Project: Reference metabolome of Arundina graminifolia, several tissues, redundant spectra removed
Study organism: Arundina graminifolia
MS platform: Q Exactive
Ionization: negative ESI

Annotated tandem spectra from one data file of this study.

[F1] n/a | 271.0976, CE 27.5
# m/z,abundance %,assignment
256.0740,100,C15H12O4-•
241.0506,71,C14H9O4- (loss of C2H6)
213.0556,67,C13H9O3- (loss of C3H6O)
271.0973,50,C16H15O4- (precursor)
257.0774,6,
242.0540,5,
214.0593,4,
239.0346,2,
255.0660,2,
ID: Ion formula C16H15O4-; adduct and structure open.

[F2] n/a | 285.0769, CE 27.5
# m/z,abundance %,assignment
253.0505,100,C15H9O4- (loss of CH4O)
210.0321,56,
123.0453,23,C7H7O2-
238.0271,17,
211.0391,9,
254.0551,9,
285.0756,6,C16H13O5- (precursor)
78.9590,5,
240.0430,5,
255.0668,5,C15H11O4- (loss of CH2O)
239.0341,4,
182.0378,3,
255.0295,3,
227.0347,2,
270.0536,2,
93.0339,2,
ID: C16H13O5-; most likely C16H14O5 as [M-H]-. No structure assigned.
Chance of each structure for C16H14O5 [M-H]-: 2-(1,1-dimethoxyethyl)benzo[f][1]benzofuran-4,9-dione, COC(C)(OC)c1cc2c(o1)C(=O)c1ccccc1C2=O (16%); 1-hydroxy-1,7-dimethoxy-2H-anthracene-9,10-dione, COc1ccc2c(c1)C(=O)C1=C(C=CCC1(O)OC)C2=O (3%); other (81%)

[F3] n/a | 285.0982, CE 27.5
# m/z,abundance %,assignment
59.0138,100,C2H3O2-
89.0245,75,C3H5O3-
71.0138,50,C3H3O2-
119.0351,28,C4H7O4-
113.0246,21,C5H5O3-
285.0988,20,C13H17O7- (precursor)
123.0454,19,C7H7O2-
101.0246,19,C4H5O3-
179.0559,13,C6H11O6-
85.0296,9,C4H5O2-
179.0354,8,C9H7O4-
209.0819,7,C11H13O4- (loss of C2H4O3)
225.1598,6,
143.0350,5,C6H7O4-
72.9930,5,C2HO3-
194.0581,4,
58.0059,4,
161.0459,4,
95.0139,3,
131.0354,3,
87.0083,3,
73.0296,2,
ID: C13H17O7-; most likely C13H18O7 as [M-H]-. No structure assigned.
Chance of each structure for C13H18O7 [M-H]-: 2-hydroxybenzyl beta-d-glucopyranoside, OCC1OC(OCc2ccccc2O)C(O)C(O)C1O (19%); OCC1OC(OCc2ccc(O)cc2)C(O)C(O)C1O (3%); other (78%)

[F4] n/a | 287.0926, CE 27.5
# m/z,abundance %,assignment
272.0689,100,C15H12O5-•
229.0505,81,C13H9O4- (loss of C3H6O)
257.0455,56,C14H9O5- (loss of C2H6)
287.0925,52,C16H15O5- (precursor)
273.0725,8,
230.0537,5,
258.0490,4,
ID: Ion formula C16H15O5-; adduct and structure open.

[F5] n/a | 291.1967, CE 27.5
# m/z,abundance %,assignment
291.1965,100,C18H27O3- (precursor)
165.1284,21,C11H17O-
247.2069,11,C17H27O- (loss of CO2)
273.1859,7,C18H25O2- (loss of H2O)
148.0896,2,
150.1050,1,
163.1128,1,C11H15O-
80.9651,1,
166.1325,1,
274.1906,1,
59.0137,1,
151.1127,1,
176.1208,1,
191.1441,1,
248.2091,1,
95.0503,1,
97.0659,1,
111.0814,1,
125.0608,1,
217.1596,1,
ID: C18H27O3-; most likely C18H28O3 as [M-H]-. No structure assigned.
Chance of each structure for C18H28O3 [M-H]-: 8-[3-oxo-2-[(E)-pent-2-enyl]cyclopenten-1-yl]octanoic acid, CCC=CCC1=C(CCCCCCCC(=O)O)CCC1=O (28%); 10-OPDA, CCC=CCC1C=CC(=O)C1CCCCCCCC(=O)O (12%); CCCCC=CC1CCC(=O)C1CC=CCCCC(=O)O (4%); other (56%)

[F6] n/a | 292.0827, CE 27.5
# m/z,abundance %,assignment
119.0502,100,C8H7O-
146.0459,91,C5H8NO4-
128.0354,42,C5H6NO3-
145.0295,34,C9H5O2-
102.0561,33,C4H8NO2-
292.0829,27,C14H14NO6- (precursor)
163.0400,16,C9H7O3-
274.0719,10,C14H12NO5- (loss of H2O)
202.0872,8,C12H12NO2- (loss of C2H2O4)
248.0939,4,C13H14NO4- (loss of CO2)
117.0349,4,C8H5O-
120.0535,4,
172.0253,3,
230.0823,3,
204.1036,2,
59.0137,2,
ID: Ion formula C14H14NO6-; adduct and structure open. Class: Carboxylic acids and derivatives.

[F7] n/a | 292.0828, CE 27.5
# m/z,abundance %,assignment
246.0769,100,C13H12NO4- (loss of CH2O2)
82.0298,82,C4H4NO-
164.0716,52,C9H10NO2-
147.0452,39,C9H7O2-
274.0720,38,C14H12NO5- (loss of H2O)
98.0248,26,C4H4NO2-
184.0765,24,C12H10NO-
202.0874,22,C12H12NO2- (loss of C2H2O4)
111.0328,20,C5H5NO2-•
230.0819,19,C13H12NO3- (loss of CH2O3)
100.0404,13,C4H6NO2-
186.0925,12,C12H12NO-
292.0827,11,C14H14NO6- (precursor)
83.0138,11,C4H3O2-
127.0040,10,C5H3O4-
84.0455,10,C4H6NO-
247.0801,9,
72.0090,8,C2H2NO2-
118.0663,7,C8H8N-
94.0298,6,C5H4NO-
99.0087,5,C4H3O3-
72.0454,4,C3H6NO-
126.0196,4,
137.0244,3,
91.0554,3,
93.0347,3,
144.0821,3,
67.0189,3,
85.0294,3,
274.0425,3,
275.0743,3,
131.0501,2,
248.0923,2,
119.0500,2,
231.0872,2,
55.0187,2,
ID: Ion formula C14H14NO6-; adduct and structure open.

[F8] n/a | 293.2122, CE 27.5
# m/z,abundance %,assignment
293.2122,100,C18H29O3- (precursor)
71.0502,41,C4H7O-
96.9601,20,
221.1545,16,C14H21O2- (loss of C4H8O)
236.1051,12,
220.1465,8,C14H20O2-•
275.2014,8,C18H27O2- (loss of H2O)
193.1596,7,C13H21O-
136.0892,4,C9H12O-•
249.1861,4,C16H25O2- (loss of C2H4O)
249.2215,4,
192.1157,3,
71.0138,2,C3H3O2-
115.0400,2,C5H7O3-
83.0505,2,
61.9882,1,
70.9632,1,
237.1084,1,
57.0344,1,
59.0137,1,
97.0294,1,
177.0919,1,
276.2026,1,
70.9666,1,
142.0273,1,
ID: Ion formula C18H29O3-; adduct and structure open.

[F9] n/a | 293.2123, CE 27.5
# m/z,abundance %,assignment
293.2122,100,C18H29O3- (precursor)
113.0973,19,C7H13O-
275.2018,12,C18H27O2- (loss of H2O)
57.0345,6,C3H5O-
171.1026,5,C9H15O3-
121.1023,4,C9H13-
235.1694,4,
59.0137,3,C2H3O2-
195.1387,3,C12H19O2- (loss of C6H10O)
167.1076,2,C10H15O2-
179.1073,2,C11H15O2-
139.1128,2,C9H15O-
249.2233,2,C17H29O- (loss of CO2)
221.1542,1,
236.1065,1,
276.2044,1,
97.0656,1,C6H9O-
177.1287,1,C12H17O-
71.0137,1,C3H3O2-
231.2122,1,C17H27- (loss of CH2O3)
89.9989,1,
74.0081,1,
201.2414,1,
266.1548,1,
ID: Ion formula C18H29O3-; adduct and structure open. Class: Fatty Acyls.

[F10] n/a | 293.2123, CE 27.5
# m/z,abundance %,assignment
293.2122,100,C18H29O3- (precursor)
275.2017,40,C18H27O2- (loss of H2O)
235.1705,33,C15H23O2- (loss of C3H6O)
221.1550,9,C14H21O2- (loss of C4H8O)
223.1710,6,C14H23O2- (loss of C4H6O)
71.0503,5,C4H7O-
59.0137,4,C2H3O2-
276.2058,4,
236.1052,3,
220.1474,3,
57.0343,3,C3H5O-
193.1599,2,C13H21O-
236.1728,2,
231.2113,2,
96.9601,2,
113.0972,2,
136.0892,1,
192.1149,1,
209.1548,1,
87.0452,1,
ID: Ion formula C18H29O3-; adduct and structure open.

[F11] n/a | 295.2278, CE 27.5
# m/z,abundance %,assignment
295.2278,100,C18H31O3- (precursor)
277.2173,28,C18H29O2- (loss of H2O)
195.1390,13,C12H19O2-
171.1028,12,C9H15O3-
183.1024,8,C10H15O3-
278.2205,2,
59.0137,1,C2H3O2-
179.1442,1,
113.0973,1,
155.1085,1,
57.0345,1,
137.1425,1,
ID: Ion formula C18H31O3-; adduct and structure open.

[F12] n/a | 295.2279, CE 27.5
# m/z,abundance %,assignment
295.2277,100,C18H31O3- (precursor)
249.2224,9,C17H29O- (loss of CH2O2)
141.1284,8,C9H17O-
98.9559,7,
59.0138,5,C2H3O2-
155.1443,3,C10H19O-
98.9644,2,
277.2172,1,C18H29O2- (loss of H2O)
96.9600,1,
127.1128,1,C8H15O-
71.0136,1,C3H3O2-
99.0814,1,C6H11O-
101.0246,1,C4H5O3-
85.0297,1,C4H5O2-
268.3249,1,
57.0343,1,C3H5O-
61.9881,1,
83.0505,1,C5H7O-
72.9933,1,C2HO3-
ID: Ion formula C18H31O3-; adduct and structure open.

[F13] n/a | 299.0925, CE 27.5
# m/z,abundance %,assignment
269.0455,100,C15H9O5- (loss of C2H6)
254.0219,36,
284.0690,36,C16H12O5-•
299.0923,32,C17H15O5- (precursor)
253.0143,25,
226.0270,9,
270.0488,7,
214.0272,6,
237.0195,5,
285.0728,3,
230.0216,3,
255.0256,3,
257.0091,2,
ID: Ion formula C17H15O5-; adduct and structure open.

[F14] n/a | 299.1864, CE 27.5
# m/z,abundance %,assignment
211.1339,100,C12H19O3- (loss of C4H8O2)
257.1757,92,C14H25O4- (loss of C2H2O)
229.1444,80,C12H21O4- (loss of C4H6O)
59.0138,65,C2H3O2-
167.1442,58,C11H19O-
239.1649,34,
281.1757,34,C16H25O4- (loss of H2O)
299.1861,24,C16H27O5- (precursor)
227.1643,11,
237.1855,8,
213.1496,7,C12H21O3- (loss of C4H6O2)
69.9722,7,
258.1783,6,
269.0451,6,
212.1371,5,
168.1470,4,
138.0558,4,
230.1471,3,
263.1638,3,
226.0268,3,
217.0024,3,
284.0697,3,
57.0345,3,
83.0503,3,
282.1794,3,
87.0453,2,
71.0137,2,
227.0349,2,
118.9664,2,
225.0196,2,
ID: Ion formula C16H27O5-; adduct and structure open.

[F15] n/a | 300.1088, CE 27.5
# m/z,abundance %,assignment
138.0561,100,C7H8NO2-
123.0327,10,C6H5NO2-•
300.1089,5,C13H18NO7- (precursor)
138.0276,3,
139.0596,3,
137.0245,3,
93.0345,3,
94.0379,2,
ID: Ion formula C13H18NO7-; adduct and structure open.

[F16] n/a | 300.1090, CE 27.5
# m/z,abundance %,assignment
138.0561,100,C7H8NO2-
123.0327,9,
300.1084,5,C13H18NO7- (precursor)
139.0600,3,
59.0138,2,
180.0665,2,
ID: Ion formula C13H18NO7-; adduct and structure open.

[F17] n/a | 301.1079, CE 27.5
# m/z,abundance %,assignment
271.0611,100,C15H11O5- (loss of C2H6)
286.0847,52,C16H14O5-•
301.1081,31,C17H17O5- (precursor)
256.0375,26,
228.0428,13,C13H8O4-•
239.0349,12,
255.0298,10,
272.0645,7,
287.0882,4,
243.0659,3,
ID: Ion formula C17H17O5-; adduct and structure open.

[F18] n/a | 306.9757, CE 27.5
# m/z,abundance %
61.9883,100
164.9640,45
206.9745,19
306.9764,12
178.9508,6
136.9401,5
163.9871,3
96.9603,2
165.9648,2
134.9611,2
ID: Unknown.
